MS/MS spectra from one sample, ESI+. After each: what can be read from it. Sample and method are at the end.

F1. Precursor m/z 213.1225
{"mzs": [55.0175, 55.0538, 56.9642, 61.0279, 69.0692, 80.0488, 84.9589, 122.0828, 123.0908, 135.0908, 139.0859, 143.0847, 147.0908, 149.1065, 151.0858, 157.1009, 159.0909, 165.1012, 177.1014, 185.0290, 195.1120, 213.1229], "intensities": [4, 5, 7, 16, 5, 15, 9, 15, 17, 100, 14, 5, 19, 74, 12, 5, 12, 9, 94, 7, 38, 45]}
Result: The ion is C10H17N2O3+. Likely class: Diazines. Observed at 397 s.
Peak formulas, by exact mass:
  213.1229 precursor
  195.1120 C10H15N2O2+
  177.1014 C10H13N2O+
  165.1012 C9H13N2O+
  159.0909 C10H11N2+
  151.0858 C8H11N2O+
  149.1065 C9H13N2+
  147.0908 C9H11N2+
  139.0859 C7H11N2O+
  135.0908 C8H11N2+
  123.0908 C7H11N2+
  122.0828 C7H10N2+•
  80.0488 C5H6N+
  69.0692 C5H9+
  61.0279 C2H5O2+
  55.0538 C4H7+
  55.0175 C3H3O+

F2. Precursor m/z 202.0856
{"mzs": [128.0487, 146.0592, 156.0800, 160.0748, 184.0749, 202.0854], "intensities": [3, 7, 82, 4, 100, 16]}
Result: Ion C12H12NO2+; neutral C12H11NO2, RDBE 8; structure open. Observed at 400 s.
Peak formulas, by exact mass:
  202.0854 precursor
  184.0749 C12H10NO+
  156.0800 C11H10N+
  146.0592 C9H8NO+

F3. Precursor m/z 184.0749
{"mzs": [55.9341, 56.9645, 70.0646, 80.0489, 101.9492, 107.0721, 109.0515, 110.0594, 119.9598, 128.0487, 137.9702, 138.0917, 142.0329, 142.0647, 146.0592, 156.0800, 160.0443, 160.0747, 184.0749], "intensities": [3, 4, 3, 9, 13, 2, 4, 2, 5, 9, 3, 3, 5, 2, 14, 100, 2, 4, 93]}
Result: The ion is C12H10NO+. Observed at 401 s.
Peak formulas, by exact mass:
  184.0749 precursor
  156.0800 C11H10N+
  146.0592 C9H8NO+
  128.0487 C9H6N+
  80.0489 C5H6N+

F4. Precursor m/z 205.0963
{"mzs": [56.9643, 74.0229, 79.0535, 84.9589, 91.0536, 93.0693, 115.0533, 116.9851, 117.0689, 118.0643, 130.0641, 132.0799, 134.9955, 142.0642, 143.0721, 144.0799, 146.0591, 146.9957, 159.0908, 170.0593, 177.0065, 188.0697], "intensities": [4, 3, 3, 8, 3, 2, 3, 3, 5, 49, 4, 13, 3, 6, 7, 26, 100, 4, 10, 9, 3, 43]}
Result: Level 2: Tryptophan | C11H12N2O2 | [M+H]+ | NC(Cc1c[nH]c2ccccc12)C(=O)O. (Organoheterocyclic compounds > Indoles and derivatives). Observed at 404 s.
Peak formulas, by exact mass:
  188.0697 C11H10NO2+
  170.0593 C11H8NO+
  159.0908 C10H11N2+ tryptophan immonium
  146.0591 C9H8NO+
  144.0799 C10H10N+
  142.0642 C10H8N+
  132.0799 C9H10N+ from *Cc1c[nH]c2ccccc12
  130.0641 C9H8N+ indolylmethyl (quinolinium)
  118.0643 C8H8N+ from *c1c[nH]c2ccccc12
  117.0689 C9H9+
  115.0533 C9H7+
  91.0536 C7H7+
  74.0229 C2H4NO2+

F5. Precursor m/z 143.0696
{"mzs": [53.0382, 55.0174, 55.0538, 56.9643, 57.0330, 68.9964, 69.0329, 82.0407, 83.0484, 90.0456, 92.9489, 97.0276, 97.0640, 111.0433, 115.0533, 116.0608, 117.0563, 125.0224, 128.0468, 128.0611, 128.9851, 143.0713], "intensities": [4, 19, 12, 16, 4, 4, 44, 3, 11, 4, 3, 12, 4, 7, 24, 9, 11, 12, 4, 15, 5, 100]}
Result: Likely formula C7H10O3 ([M+H]+, ion C7H11O3+). Observed at 407 s.
Structure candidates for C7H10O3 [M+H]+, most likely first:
  2-ethyl-3-methoxy-2H-furan-5-one, CCC1OC(=O)C=C1OC 0.11
  2,3-dimethoxycyclopent-2-en-1-one, COC1=C(OC)C(=O)CC1 0.09
  mesifurane, COC1=C(C)OC(C)C1=O 0.04
  other 0.76
Peak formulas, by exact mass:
  111.0433 C6H7O2+
  97.0640 C6H9O+
  97.0276 C5H5O2+
  83.0484 C5H7O+
  69.0329 C4H5O+
  68.9964 C3HO2+
  57.0330 C3H5O+
  55.0538 C4H7+
  55.0174 C3H3O+
  53.0382 C4H5+

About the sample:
Sample origin: Homo sapiens
MS platform: Orbitrap Fusion Lumos
Run details: material: plasma (NIST RM 8231 suite); extract: cold ethanol protein precipitation; group: suite 2 material A; method: C18 HSS T3, positive mode
Title: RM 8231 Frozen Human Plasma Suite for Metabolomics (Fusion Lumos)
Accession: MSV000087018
